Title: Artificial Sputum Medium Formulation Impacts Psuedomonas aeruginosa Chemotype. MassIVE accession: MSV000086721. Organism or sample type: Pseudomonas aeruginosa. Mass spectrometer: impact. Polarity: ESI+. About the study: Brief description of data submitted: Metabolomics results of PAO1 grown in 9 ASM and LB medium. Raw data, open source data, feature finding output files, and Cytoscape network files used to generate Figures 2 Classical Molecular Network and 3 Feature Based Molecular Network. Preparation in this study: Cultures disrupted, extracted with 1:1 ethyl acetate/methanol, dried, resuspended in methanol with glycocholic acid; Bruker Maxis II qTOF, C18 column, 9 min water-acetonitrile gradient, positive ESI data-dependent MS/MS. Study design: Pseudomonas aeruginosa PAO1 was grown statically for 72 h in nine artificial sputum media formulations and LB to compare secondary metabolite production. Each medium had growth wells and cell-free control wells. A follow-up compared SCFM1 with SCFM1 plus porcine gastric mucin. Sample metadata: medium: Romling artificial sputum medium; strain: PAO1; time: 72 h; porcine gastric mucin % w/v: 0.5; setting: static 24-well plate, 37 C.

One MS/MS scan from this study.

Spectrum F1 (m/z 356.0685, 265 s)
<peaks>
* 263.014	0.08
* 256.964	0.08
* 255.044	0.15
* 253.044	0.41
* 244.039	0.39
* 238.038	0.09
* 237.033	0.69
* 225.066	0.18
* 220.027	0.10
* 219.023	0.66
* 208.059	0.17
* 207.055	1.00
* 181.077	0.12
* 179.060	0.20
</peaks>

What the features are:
F1 (356.0685): Ion C9H18N5O6S2+; neutral C9H17N5O6S2, RDBE 4; structure open.
